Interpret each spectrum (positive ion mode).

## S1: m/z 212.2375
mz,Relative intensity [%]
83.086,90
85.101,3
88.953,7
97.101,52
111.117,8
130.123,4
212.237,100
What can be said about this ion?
The ion is C14H30N+. Confidence 1.00. RT = 3.0 min.
Assigned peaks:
83.086 C6H11+
97.101 C7H13+
111.117 C8H15+
212.237 precursor

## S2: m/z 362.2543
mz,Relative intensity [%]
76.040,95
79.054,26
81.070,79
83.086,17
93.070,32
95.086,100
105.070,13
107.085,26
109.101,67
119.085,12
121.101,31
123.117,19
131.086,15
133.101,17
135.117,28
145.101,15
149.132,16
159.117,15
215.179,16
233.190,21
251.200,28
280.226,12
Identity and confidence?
Likely formula C18H35NO6 ([M+H]+, ion C18H36NO6+). Likely class: Carboxylic acids and derivatives. Confidence 0.98. RT = 1.5 min.
Ranked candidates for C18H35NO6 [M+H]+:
O=C(O)CNC(=O)CCCCCCCC(O)C(O)CCCCCCO (in silico): 16%
other: 84%
Assigned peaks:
76.040 C2H6NO2+
79.054 C6H7+
81.070 C6H9+
83.086 C6H11+
93.070 C7H9+
95.086 C7H11+
105.070 C8H9+
107.085 C8H11+
109.101 C8H13+
119.085 C9H11+
121.101 C9H13+
123.117 C9H15+
131.086 C10H11+
133.101 C10H13+
135.117 C10H15+
145.101 C11H13+
149.132 C11H17+
159.117 C12H15+
215.179 C16H23+
233.190 C16H25O+
251.200 C16H27O2+
280.226 C17H30NO2+ (loss of CH6O4)

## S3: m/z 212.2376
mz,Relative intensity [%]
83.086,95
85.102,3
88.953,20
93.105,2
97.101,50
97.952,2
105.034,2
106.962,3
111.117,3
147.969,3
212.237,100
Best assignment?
The ion is C14H30N+. Confidence 1.00. RT = 3.1 min.
Assigned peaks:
83.086 C6H11+
97.101 C7H13+
212.237 precursor

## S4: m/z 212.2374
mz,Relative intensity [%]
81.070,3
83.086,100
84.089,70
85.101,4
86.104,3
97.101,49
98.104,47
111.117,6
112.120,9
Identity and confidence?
The ion is C14H30N+. May be an in-source fragment. Confidence 0.99. RT = 2.9 min.
Assigned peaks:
83.086 C6H11+
97.101 C7H13+
111.117 C8H15+

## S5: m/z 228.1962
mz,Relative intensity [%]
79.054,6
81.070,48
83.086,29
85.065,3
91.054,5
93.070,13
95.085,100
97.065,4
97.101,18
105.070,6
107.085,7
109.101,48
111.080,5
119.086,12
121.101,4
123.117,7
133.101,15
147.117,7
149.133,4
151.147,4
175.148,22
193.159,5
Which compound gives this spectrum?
The ion is C13H26NO2+. Confidence 1.00. RT = 2.4 min.
Assigned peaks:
79.054 C6H7+
81.070 C6H9+
83.086 C6H11+
91.054 C7H7+
93.070 C7H9+
95.085 C7H11+
97.101 C7H13+
105.070 C8H9+
107.085 C8H11+
109.101 C8H13+
111.080 C7H11O+
119.086 C9H11+
123.117 C9H15+
133.101 C10H13+ (loss of C3H13NO2)
147.117 C11H15+ (loss of C2H11NO2)
149.133 C11H17+ (loss of C2H9NO2)
175.148 C13H19+ (loss of 2 H2O + NH3)
193.159 C13H21O+ (loss of H2O + NH3)

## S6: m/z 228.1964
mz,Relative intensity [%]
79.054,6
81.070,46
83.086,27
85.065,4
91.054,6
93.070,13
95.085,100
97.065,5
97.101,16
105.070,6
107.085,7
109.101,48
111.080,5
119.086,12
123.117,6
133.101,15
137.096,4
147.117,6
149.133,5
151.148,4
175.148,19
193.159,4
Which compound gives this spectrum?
The ion is C13H26NO2+. Confidence 1.00. RT = 2.5 min.
Assigned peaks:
79.054 C6H7+
81.070 C6H9+
83.086 C6H11+
85.065 C5H9O+
91.054 C7H7+
93.070 C7H9+
95.085 C7H11+
97.065 C6H9O+
97.101 C7H13+
105.070 C8H9+
107.085 C8H11+
109.101 C8H13+
111.080 C7H11O+
119.086 C9H11+
123.117 C9H15+
133.101 C10H13+ (loss of C3H13NO2)
147.117 C11H15+ (loss of C2H11NO2)
149.133 C11H17+ (loss of C2H9NO2)
151.148 C11H19+ (loss of C2H7NO2)
175.148 C13H19+ (loss of 2 H2O + NH3)
193.159 C13H21O+ (loss of H2O + NH3)

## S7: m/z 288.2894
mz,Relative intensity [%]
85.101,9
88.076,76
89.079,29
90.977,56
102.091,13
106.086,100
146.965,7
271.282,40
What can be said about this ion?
The ion is C17H38NO2+. Confidence 1.00. RT = 2.9 min.
Assigned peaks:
85.101 C6H13+

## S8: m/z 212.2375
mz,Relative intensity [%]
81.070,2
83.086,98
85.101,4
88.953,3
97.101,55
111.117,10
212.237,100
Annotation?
The ion is C14H30N+. Confidence 1.00. RT = 3.0 min.
Assigned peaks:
83.086 C6H11+
97.101 C7H13+
111.117 C8H15+
212.237 precursor

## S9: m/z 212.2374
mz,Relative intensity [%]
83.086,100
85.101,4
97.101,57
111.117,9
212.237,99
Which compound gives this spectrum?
The ion is C14H30N+. May be an in-source fragment. Confidence 1.00. RT = 2.9 min.
Assigned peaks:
83.086 C6H11+
85.101 C6H13+
97.101 C7H13+
111.117 C8H15+
212.237 precursor

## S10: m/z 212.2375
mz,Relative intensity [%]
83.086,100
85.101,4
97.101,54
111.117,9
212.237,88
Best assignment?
The ion is C14H30N+. May be an in-source fragment. Confidence 1.00. RT = 2.8 min.
Assigned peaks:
83.086 C6H11+
97.101 C7H13+
111.117 C8H15+
212.237 precursor

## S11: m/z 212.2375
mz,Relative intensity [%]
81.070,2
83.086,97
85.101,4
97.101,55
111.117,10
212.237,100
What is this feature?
The ion is C14H30N+. Confidence 1.00. RT = 2.9 min.
Assigned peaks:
83.086 C6H11+
97.101 C7H13+
111.117 C8H15+
212.237 precursor

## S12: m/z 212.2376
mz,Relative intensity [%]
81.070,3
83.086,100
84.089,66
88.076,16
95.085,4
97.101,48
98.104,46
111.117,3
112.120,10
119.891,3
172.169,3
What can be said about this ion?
The ion is C14H30N+. Confidence 0.99. RT = 2.9 min.
Assigned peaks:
83.086 C6H11+
95.085 C7H11+
97.101 C7H13+

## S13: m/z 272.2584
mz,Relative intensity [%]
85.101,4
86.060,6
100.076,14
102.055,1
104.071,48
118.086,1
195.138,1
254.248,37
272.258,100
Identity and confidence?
Likely formula C16H33NO2 ([M+H]+, ion C16H34NO2+). Confidence 0.89. RT = 2.8 min.
Ranked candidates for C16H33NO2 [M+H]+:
2-(Dodecyldimethylammonio)acetate, CCCCCCCCCCCC[N+](C)(C)CC(=O)[O-]: 45%
4-dodecyl-4-oxidomorpholin-4-ium, CCCCCCCCCCCC[N+]1([O-])CCOCC1: 6%
other: 49%
Assigned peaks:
85.101 C6H13+
86.060 C4H8NO+
100.076 C5H10NO+
104.071 C4H10NO2+
254.248 C16H32NO+ (loss of H2O)
272.258 precursor

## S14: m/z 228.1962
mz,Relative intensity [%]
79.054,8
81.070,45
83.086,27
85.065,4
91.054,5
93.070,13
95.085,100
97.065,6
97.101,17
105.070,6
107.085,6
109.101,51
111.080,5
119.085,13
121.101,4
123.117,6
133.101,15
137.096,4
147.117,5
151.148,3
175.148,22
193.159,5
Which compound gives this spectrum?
The ion is C13H26NO2+. Confidence 1.00. RT = 2.5 min.
Assigned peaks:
79.054 C6H7+
81.070 C6H9+
83.086 C6H11+
85.065 C5H9O+
91.054 C7H7+
93.070 C7H9+
95.085 C7H11+
97.065 C6H9O+
97.101 C7H13+
105.070 C8H9+
107.085 C8H11+
109.101 C8H13+
111.080 C7H11O+
119.085 C9H11+
123.117 C9H15+
133.101 C10H13+ (loss of C3H13NO2)
147.117 C11H15+ (loss of C2H11NO2)
175.148 C13H19+ (loss of 2 H2O + NH3)
193.159 C13H21O+ (loss of H2O + NH3)

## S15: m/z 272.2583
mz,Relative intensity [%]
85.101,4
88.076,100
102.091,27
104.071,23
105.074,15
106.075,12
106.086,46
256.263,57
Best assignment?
The ion is C16H34NO2+. Confidence 0.99. RT = 2.7 min.
Assigned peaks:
85.101 C6H13+

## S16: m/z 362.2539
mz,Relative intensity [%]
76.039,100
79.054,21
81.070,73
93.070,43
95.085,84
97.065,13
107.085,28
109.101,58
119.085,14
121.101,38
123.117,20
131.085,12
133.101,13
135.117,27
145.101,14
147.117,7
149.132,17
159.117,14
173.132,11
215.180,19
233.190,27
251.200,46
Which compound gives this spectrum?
Likely formula C18H35NO6 ([M+H]+, ion C18H36NO6+). Likely class: Carboxylic acids and derivatives. Confidence 0.96. RT = 1.7 min.
Ranked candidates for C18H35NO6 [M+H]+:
O=C(O)CNC(=O)CCCCCCCC(O)C(O)CCCCCCO (in silico): 16%
other: 84%
Assigned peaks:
76.039 C2H6NO2+
79.054 C6H7+
81.070 C6H9+
93.070 C7H9+
95.085 C7H11+
97.065 C6H9O+
107.085 C8H11+
109.101 C8H13+
119.085 C9H11+
121.101 C9H13+
123.117 C9H15+
131.085 C10H11+
133.101 C10H13+
135.117 C10H15+
145.101 C11H13+
147.117 C11H15+
149.132 C11H17+
159.117 C12H15+
173.132 C13H17+
215.180 C16H23+
233.190 C16H25O+
251.200 C16H27O2+

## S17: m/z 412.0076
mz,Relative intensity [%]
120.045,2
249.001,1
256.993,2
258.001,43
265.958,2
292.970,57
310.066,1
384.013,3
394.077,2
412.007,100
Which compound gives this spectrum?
Likely formula C20H11Cl2N3OS ([M+H]+, ion C20H12Cl2N3OS+). Likely class: Quinolines and derivatives. Confidence 0.96. RT = 3.0 min.
Ranked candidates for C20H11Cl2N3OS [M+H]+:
Pyonitrin D, Oc1ccccc1-c1nc(-c2nc3c(Cl)cccc3c3c(Cl)c[nH]c23)cs1: 49%
Oc1ccccc1-c1nc(-c2nc3c(Cl)cc(Cl)cc3c3cc[nH]c23)cs1 (in silico): 6%
other: 45%
Assigned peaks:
256.993 C13H6ClN2S+
292.970 C13H7Cl2N2S+
384.013 C19H12Cl2N3S+ (loss of CO)
412.007 precursor

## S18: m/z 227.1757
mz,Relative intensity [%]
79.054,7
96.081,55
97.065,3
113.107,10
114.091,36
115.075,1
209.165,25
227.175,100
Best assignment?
The ion is C12H23N2O2+. Confidence 0.99. RT = 0.8 min.
Assigned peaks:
79.054 C6H7+
96.081 C6H10N+
97.065 C6H9O+
113.107 C6H13N2+
114.091 C6H12NO+
209.165 C12H21N2O+ (loss of H2O)
227.175 precursor

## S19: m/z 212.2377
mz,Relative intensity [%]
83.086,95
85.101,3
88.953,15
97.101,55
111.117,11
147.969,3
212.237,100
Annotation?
The ion is C14H30N+. Confidence 1.00. RT = 3.0 min.
Assigned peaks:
83.086 C6H11+
97.101 C7H13+
111.117 C8H15+
212.237 precursor

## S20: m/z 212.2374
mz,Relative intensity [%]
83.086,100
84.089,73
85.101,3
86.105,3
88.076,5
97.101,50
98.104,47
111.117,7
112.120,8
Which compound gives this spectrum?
The ion is C14H30N+. Confidence 0.99. RT = 2.9 min.
Assigned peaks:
83.086 C6H11+
97.101 C7H13+
111.117 C8H15+

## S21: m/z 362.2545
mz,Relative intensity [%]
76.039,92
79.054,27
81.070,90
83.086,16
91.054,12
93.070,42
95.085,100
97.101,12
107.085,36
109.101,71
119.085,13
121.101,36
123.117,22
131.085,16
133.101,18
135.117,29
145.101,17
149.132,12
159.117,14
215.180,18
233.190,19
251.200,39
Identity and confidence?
Likely formula C18H35NO6 ([M+H]+, ion C18H36NO6+). Likely class: Carboxylic acids and derivatives. Confidence 0.97. RT = 1.6 min.
Ranked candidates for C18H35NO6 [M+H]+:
O=C(O)CNC(=O)CCCCCCCC(O)C(O)CCCCCCO (in silico): 16%
other: 84%
Assigned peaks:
76.039 C2H6NO2+
79.054 C6H7+
81.070 C6H9+
83.086 C6H11+
91.054 C7H7+
93.070 C7H9+
95.085 C7H11+
97.101 C7H13+
107.085 C8H11+
109.101 C8H13+
119.085 C9H11+
121.101 C9H13+
123.117 C9H15+
131.085 C10H11+
133.101 C10H13+
135.117 C10H15+
145.101 C11H13+
149.132 C11H17+
159.117 C12H15+
215.180 C16H23+
233.190 C16H25O+
251.200 C16H27O2+

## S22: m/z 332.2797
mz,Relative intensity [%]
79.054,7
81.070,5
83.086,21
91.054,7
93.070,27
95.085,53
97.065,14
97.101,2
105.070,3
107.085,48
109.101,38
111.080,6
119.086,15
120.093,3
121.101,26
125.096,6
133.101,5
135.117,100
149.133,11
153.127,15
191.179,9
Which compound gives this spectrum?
Likely formula C18H34O4 ([M+NH4]+, ion C18H38NO4+). Confidence 0.89. RT = 3.0 min.
Ranked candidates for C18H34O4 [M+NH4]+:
CC(C)CC(C)(C#CC(C)(CC(C)C)OCCO)OCCO: 15%
other: 85%
Assigned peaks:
79.054 C6H7+
81.070 C6H9+
83.086 C6H11+
91.054 C7H7+
93.070 C7H9+
95.085 C7H11+
97.065 C6H9O+
107.085 C8H11+
109.101 C8H13+
111.080 C7H11O+
119.086 C9H11+
121.101 C9H13+
125.096 C8H13O+
133.101 C10H13+
135.117 C10H15+
149.133 C11H17+
153.127 C10H17O+

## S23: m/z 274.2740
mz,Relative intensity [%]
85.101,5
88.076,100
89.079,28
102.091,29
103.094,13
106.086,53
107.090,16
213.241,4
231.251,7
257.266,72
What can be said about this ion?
The ion is C16H36NO2+. Confidence 1.00. RT = 2.6 min.
Assigned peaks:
85.101 C6H13+

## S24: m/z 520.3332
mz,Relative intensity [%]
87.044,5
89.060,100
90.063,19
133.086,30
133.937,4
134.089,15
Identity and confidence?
Tentative: undecaethylene glycol (C22H46O12, [M+NH4]+), OCCOCCOCCOCCOCCOCCOCCOCCOCCOCCOCCO, or a close isomer. Belongs to Organic oxygen compounds > Organooxygen compounds. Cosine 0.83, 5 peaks. RT = 1.3 min.
Assigned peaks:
87.044 C4H7O2+
89.060 C4H9O2+
133.086 C6H13O3+

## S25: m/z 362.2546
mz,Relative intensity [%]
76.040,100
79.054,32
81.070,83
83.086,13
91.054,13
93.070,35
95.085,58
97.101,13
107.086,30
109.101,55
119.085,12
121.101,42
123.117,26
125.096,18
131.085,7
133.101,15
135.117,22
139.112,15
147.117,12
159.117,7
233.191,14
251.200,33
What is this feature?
Likely formula C18H35NO6 ([M+H]+, ion C18H36NO6+). Likely class: Carboxylic acids and derivatives. Confidence 0.95. RT = 1.8 min.
Ranked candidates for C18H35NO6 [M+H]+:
O=C(O)CNC(=O)CCCCCCCC(O)C(O)CCCCCCO (in silico): 16%
other: 84%
Assigned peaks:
76.040 C2H6NO2+
79.054 C6H7+
81.070 C6H9+
83.086 C6H11+
91.054 C7H7+
93.070 C7H9+
95.085 C7H11+
97.101 C7H13+
107.086 C8H11+
109.101 C8H13+
119.085 C9H11+
121.101 C9H13+
123.117 C9H15+
125.096 C8H13O+
131.085 C10H11+
133.101 C10H13+
135.117 C10H15+
139.112 C9H15O+
147.117 C11H15+
159.117 C12H15+
251.200 C16H27O2+

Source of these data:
Species: Pseudomonas
MS platform: Q Exactive
Study design: Bioactivity-guided fractionation of a crude Pseudomonas extract. The extract was separated by solid-phase extraction steps and numbered fractions, which were analysed by LC-MS/MS.
This injection: method: collision energy 40; fraction: 21
Data set: Fractions Pseudomonas
